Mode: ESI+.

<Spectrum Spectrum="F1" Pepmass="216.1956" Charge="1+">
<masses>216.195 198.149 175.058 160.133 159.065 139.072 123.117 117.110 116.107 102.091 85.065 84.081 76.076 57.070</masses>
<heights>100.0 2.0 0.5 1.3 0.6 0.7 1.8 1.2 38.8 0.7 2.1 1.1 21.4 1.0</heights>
<assignment>"precursor" "" "" "" "" "" "C9H15+ (loss of C3H11NO2)" "" "C6H14NO+" "C5H12NO+" "C5H9O+" "C5H10N+" "C3H10NO+" "C4H9+"</assignment>
</Spectrum>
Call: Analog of 4-Hydroxy-1-(2-hydroxyethyl)-2,2,6,6-tetramethylpiperidine (CC1(C)CC(O)CC(C)(C)N1CCO); mass difference +14.0157, +CH2. 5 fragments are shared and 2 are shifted. So [M+H]+ of C12H25NO2. Treat the relationship as a lead only. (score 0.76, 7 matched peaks). RT 17 s.

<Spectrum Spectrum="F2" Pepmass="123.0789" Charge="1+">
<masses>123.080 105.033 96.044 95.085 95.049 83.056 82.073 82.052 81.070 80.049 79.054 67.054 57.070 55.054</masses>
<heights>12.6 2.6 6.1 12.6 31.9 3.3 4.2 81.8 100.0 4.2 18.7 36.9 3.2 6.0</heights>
<assignment>"precursor" "" "" "C7H11+ (loss of CO)" "C6H7O+ (loss of C2H4)" "" "" "" "C6H9+ (loss of C2H2O)" "" "C6H7+ (loss of C2H4O)" "C5H7+ (loss of C3H4O)" "" "C4H7+ (loss of C4H4O)"</assignment>
</Spectrum>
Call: Composition C8H11O+; not identified further. (p = 0.92). RT 10 s.

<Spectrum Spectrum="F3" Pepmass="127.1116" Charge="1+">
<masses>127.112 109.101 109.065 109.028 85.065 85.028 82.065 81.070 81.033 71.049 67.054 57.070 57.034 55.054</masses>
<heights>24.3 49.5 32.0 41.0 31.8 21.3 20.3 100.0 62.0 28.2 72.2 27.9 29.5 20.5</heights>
<assignment>"precursor" "C8H13+ (loss of H2O)" "" "" "C5H9O+ (loss of C3H6)" "" "" "C6H9+ (loss of C2H6O)" "" "C4H7O+ (loss of C4H8)" "C5H7+ (loss of C3H8O)" "C4H9+ (loss of C4H6O)" "C3H5O+ (loss of C5H10)" "C4H7+ (loss of C4H8O)"</assignment>
</Spectrum>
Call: Ion C8H15O+, likely [M+H]+ of C8H14O; structure open. (p = 0.98). RT 7 s.

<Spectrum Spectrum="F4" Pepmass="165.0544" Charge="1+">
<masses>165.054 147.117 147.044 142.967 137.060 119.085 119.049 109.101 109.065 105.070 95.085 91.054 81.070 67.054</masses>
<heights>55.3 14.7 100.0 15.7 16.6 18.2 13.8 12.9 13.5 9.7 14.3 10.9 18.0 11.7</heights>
<assignment>"precursor" "" "C9H7O2+ (loss of H2O)" "" "C8H9O2+ (loss of CO)" "" "C8H7O+ (loss of CH2O2)" "" "C7H9O+ (loss of C2O2)" "" "" "C7H7+ (loss of C2H2O3)" "C6H9+ (loss of C3O3)" "C5H7+ (loss of C4H2O3)"</assignment>
</Spectrum>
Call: Composition C9H9O3+; not identified further. (p = 1.00). RT 7 s.

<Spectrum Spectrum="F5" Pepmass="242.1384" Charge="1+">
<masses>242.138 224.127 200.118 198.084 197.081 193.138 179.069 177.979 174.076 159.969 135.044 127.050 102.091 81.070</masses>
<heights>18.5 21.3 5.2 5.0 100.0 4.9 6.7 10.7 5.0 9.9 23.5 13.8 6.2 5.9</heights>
<assignment>"precursor" "C12H18NO3+ (loss of H2O)" "" "" "C10H13O4+ (loss of C2H7N)" "" "C10H11O3+ (loss of C2H9NO)" "" "C7H12NO4+ (loss of C5H8)" "" "" "" "" "C6H9+"</assignment>
</Spectrum>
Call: Composition C12H20NO4+; not identified further. (p = 0.96). RT 25 s.

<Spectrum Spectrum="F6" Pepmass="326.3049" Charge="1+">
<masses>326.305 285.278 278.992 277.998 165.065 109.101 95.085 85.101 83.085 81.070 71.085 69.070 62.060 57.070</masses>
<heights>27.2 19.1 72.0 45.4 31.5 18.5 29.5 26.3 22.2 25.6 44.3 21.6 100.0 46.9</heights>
<assignment>"precursor" "C18H37O2+ (loss of C2H3N)" "" "" "" "C8H13+" "C7H11+" "C6H13+" "C6H11+" "C6H9+" "C5H11+" "C5H9+" "C2H8NO+" "C4H9+"</assignment>
</Spectrum>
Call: NAE 18:1, C20H39NO2, [M+H]+; N-acylethanolamine by its class-specific fragments. RT 12 s.

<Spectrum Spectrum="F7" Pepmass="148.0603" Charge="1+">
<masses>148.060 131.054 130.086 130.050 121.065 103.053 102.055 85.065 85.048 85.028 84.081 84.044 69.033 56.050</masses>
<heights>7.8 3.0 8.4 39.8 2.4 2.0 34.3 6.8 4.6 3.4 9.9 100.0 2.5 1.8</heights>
<assignment>"precursor" "" "" "C5H8NO3+ (loss of H2O)" "" "" "C4H8NO2+ (loss of CH2O2)" "" "" "C4H5O2+ (loss of CH5NO2)" "" "C4H6NO+ (loss of CH2O2 + H2O)" "" "C3H6N+ (loss of C2H4O4)"</assignment>
</Spectrum>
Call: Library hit: glutamic acid; C5H9NO4; [M+H]+; NC(CCC(=O)O)C(=O)O. Class: Organic acids and derivatives > Carboxylic acids and derivatives. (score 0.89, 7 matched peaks). RT 17 s.

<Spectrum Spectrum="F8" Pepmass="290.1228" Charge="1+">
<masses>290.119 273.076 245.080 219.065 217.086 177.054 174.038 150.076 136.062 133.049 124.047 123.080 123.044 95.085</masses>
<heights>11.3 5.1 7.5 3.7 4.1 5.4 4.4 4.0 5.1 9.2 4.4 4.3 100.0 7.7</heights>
<assignment>"" "" "" "" "" "C10H9O3+" "" "" "" "C5H9O4+" "" "C8H11O+" "C7H7O2+" "C7H11+"</assignment>
</Spectrum>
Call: Composition C12H20NO7+; not identified further. (p = 0.94). RT 27 s.

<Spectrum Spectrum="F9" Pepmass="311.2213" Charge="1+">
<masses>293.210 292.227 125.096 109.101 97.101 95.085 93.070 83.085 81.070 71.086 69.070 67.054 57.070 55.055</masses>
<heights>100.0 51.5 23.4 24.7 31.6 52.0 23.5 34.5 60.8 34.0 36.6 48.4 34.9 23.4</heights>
<assignment>"C18H29O3+ (loss of H2O)" "" "C8H13O+" "C8H13+" "C7H13+" "C7H11+" "C7H9+" "C6H11+" "C6H9+" "C5H11+" "C5H9+" "C5H7+" "C4H9+" "C4H7+"</assignment>
</Spectrum>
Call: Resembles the [M+H]+ spectrum of FA 18:2;O (m/z 297.2424); the precursor differs by +O -H2. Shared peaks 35, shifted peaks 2. That gives C18H30O4 ([M+H]+). Probably CH2 oxidized to a carbonyl; the site is not known. The scaffold is a hypothesis. RT 8 s.

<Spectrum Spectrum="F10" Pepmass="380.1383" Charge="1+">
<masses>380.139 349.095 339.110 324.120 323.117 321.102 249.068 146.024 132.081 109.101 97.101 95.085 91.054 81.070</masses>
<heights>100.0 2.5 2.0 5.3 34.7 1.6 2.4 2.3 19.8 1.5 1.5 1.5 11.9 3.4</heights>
<assignment>"precursor" "" "" "" "C22H15N2O+ (loss of C2H3NO)" "C22H13N2O+ (loss of C2H5NO)" "" "" "C9H10N+" "" "" "" "C7H7+" ""</assignment>
</Spectrum>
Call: C24H17N3O2, [M+H]+: Benzomalvin B or an isomer (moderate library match). CN1C(=O)c2ccccc2-n2c(nc3ccccc3c2=O)C1=Cc1ccccc1. Class: Organoheterocyclic compounds > Pyrimidodiazepines. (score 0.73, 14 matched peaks). RT 9 s.

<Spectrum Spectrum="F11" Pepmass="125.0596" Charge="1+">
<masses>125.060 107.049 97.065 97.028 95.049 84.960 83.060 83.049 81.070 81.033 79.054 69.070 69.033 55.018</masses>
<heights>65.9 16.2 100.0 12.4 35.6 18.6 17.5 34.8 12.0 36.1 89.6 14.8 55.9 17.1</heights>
<assignment>"precursor" "C7H7O+ (loss of H2O)" "C6H9O+ (loss of CO)" "C5H5O2+ (loss of C2H4)" "C6H7O+ (loss of CH2O)" "" "" "C5H7O+ (loss of C2H2O)" "C6H9+ (loss of CO2)" "C5H5O+ (loss of C2H4O)" "C6H7+ (loss of CH2O2)" "C5H9+ (loss of C2O2)" "C4H5O+ (loss of C3H4O)" "C3H3O+ (loss of C4H6O)"</assignment>
</Spectrum>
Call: Composition C7H9O2+; not identified further. (p = 1.00). RT 23 s.

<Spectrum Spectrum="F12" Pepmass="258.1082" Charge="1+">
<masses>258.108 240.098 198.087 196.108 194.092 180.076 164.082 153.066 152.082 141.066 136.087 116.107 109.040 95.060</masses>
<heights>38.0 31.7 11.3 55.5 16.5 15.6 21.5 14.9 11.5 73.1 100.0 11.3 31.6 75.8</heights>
<assignment>"precursor" "C10H14N3O4+ (loss of H2O)" "C8H12N3O3+ (loss of C2H4O2)" "C9H14N3O2+ (loss of CH2O3)" "C9H12N3O2+ (loss of CH2O2 + H2O)" "C8H10N3O2+ (loss of C2H6O3)" "C8H10N3O+ (loss of C2H6O4)" "C7H9N2O2+" "C7H10N3O+" "C6H9N2O2+" "C7H10N3+" "C6H14NO+" "C5H5N2O+" "C5H7N2+"</assignment>
</Spectrum>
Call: Ion C10H16N3O5+, likely [M+H]+ of C10H15N3O5; structure open. (p = 0.91). RT 16 s.

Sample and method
Source: Alternaria
Instrument: Q Exactive
Study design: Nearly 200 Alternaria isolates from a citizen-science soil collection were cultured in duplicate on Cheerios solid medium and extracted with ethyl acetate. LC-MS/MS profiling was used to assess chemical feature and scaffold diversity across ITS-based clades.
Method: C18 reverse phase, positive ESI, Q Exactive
Extract: ethyl acetate
Material: fungal culture extract
Time: 3 weeks
Project: Chemical and Genetic Fungal Diversity
Tags: LCMS, ALTERNARIA
